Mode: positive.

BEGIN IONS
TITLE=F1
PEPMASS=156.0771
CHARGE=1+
81.0443 10 C4H5N2+ (loss of C2H5NO2)
82.0518 16
83.0598 54 C4H7N2+ (loss of C2H3NO2)
84.0625 3
93.0446 43 C5H5N2+ (loss of CH5NO2)
94.0473 3
95.0595 13 C5H7N2+ (loss of CH3NO2)
110.0709 100 C5H8N3+ histidine immonium
111.0743 5
END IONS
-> Putatively histidine (C6H9N3O2, [M+H]+): NC(Cc1cnc[nH]1)C(=O)O. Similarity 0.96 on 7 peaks. RT 0.6 min.

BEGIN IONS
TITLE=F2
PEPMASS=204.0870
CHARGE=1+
84.0436 90 C4H6NO+
85.0284 79 C4H5O2+
96.0437 37 C5H6NO+
97.0278 18 C5H5O2+
98.0598 49 C5H8NO+
116.0701 21 C5H10NO2+ (loss of C3H4O3)
126.0553 48 C6H8NO2+ (loss of C2H6O3)
138.0547 100 C7H8NO2+ (loss of CH6O3)
144.0671 39
158.1287 54
END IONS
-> The ion is C8H14NO5+. Confidence 1.00. RT 0.7 min.

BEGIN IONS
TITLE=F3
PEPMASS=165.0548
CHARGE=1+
77.0375 22 C6H5+ (loss of C3H4O3)
91.0532 51 C7H7+ (loss of C2H2O3)
94.0407 4
95.0486 100 C6H7O+ (loss of C3H2O2)
96.0511 7
103.0536 7 C8H7+ (loss of CH2O3)
105.0442 9
119.0485 37 C8H7O+ (loss of CH2O2)
120.0543 6
123.0438 36 C7H7O2+ (loss of C2H2O)
END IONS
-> The ion is C9H9O3+. Confidence 1.00. RT 0.9 min.

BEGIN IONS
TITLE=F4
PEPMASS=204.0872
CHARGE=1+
81.0337 7 C5H5O+
84.0437 100 C4H6NO+
96.0437 33 C5H6NO+
97.0279 5 C5H5O2+
98.0596 12 C5H8NO+
126.0543 29 C6H8NO2+ (loss of C2H6O3)
130.0643 5
138.0546 45 C7H8NO2+ (loss of CH6O3)
144.0648 22 C6H10NO3+ (loss of C2H4O2)
158.1306 5
END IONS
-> The ion is C8H14NO5+. Likely class: Organooxygen compounds. Confidence 1.00. RT 0.9 min.

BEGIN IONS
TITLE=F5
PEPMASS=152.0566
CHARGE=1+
80.0239 3
107.0348 5
110.0345 26 C4H4N3O+ (loss of CH2N2)
128.0450 5
134.0460 4 C5H4N5+ (loss of H2O)
135.0298 100 C5H3N4O+ (loss of NH3)
136.0325 7
152.0569 29 C5H6N5O+ (precursor)
END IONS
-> guanine, C5H5N5O, [M+H]+, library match (level 2). SMILES Nc1nc(=O)c2[nH]cnc2[nH]1 Alternative with the same formula: Isoguanine (Nc1nc(=O)[nH]c2nc[nH]c12). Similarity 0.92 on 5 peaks. RT 1.1 min.

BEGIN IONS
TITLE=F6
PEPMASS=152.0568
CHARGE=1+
80.0233 4
93.0076 3
107.0348 6
110.0344 32 C4H4N3O+ (loss of CH2N2)
128.0449 5
134.0457 4 C5H4N5+ (loss of H2O)
135.0300 100 C5H3N4O+ (loss of NH3)
136.0322 7
152.0566 24 C5H6N5O+ (precursor)
END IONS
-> C5H5N5O, seen as [M+H]+. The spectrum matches guanine, n1c(N)[nH]c2nc[nH]c2c1=O (MSI level 2). Could also be Isoguanine (Nc1nc(=O)[nH]c2nc[nH]c12). Class: Imidazopyrimidines. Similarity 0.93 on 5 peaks. RT 1.1 min.

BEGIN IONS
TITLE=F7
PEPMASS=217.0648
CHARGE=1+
85.0277 10 C4H5O2+
86.0594 28 C4H8NO+
88.0384 17 C3H6NO2+
130.0320 100 C5H8NOS+ (loss of C3H5NO2)
153.0479 32 C7H9N2S+ (loss of CH2O2 + H2O)
154.0559 16 C7H10N2S+•
155.0636 18 C7H11N2S+ (loss of CH2O3)
171.0589 10 C7H11N2OS+ (loss of CH2O2)
199.0542 45
217.0644 11 C8H13N2O3S+ (precursor)
END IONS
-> The ion is C8H13N2O3S+. Likely class: Carboxylic acids and derivatives. Confidence 0.95. RT 1.1 min.

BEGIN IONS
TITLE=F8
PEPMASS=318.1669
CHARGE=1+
84.0435 28 C4H6NO+
86.0955 8 C5H12N+
90.0542 15 C3H8NO2+
102.0544 31 C4H8NO2+
155.0822 27
187.0715 12 C7H11N2O4+
201.0875 100 C8H13N2O4+
201.1237 36 C9H17N2O3+
202.0904 10
229.1180 8 C10H17N2O4+ (loss of C3H7NO2)
END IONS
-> C13H24N3O6+; most likely C13H23N3O6 as [M+H]+. No structure assigned. Confidence 0.96. RT 1.2 min.

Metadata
Organism: Kyphosus vaigiensis
MS platform: maXis
Preparation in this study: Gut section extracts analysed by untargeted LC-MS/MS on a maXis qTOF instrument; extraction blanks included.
Treatment: Gracilaria diet
Material: gut (foregut or midgut)
Setting: farmed
Dataset: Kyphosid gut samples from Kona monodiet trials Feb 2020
Keywords: fish, seaweed, digestion, metabolomics
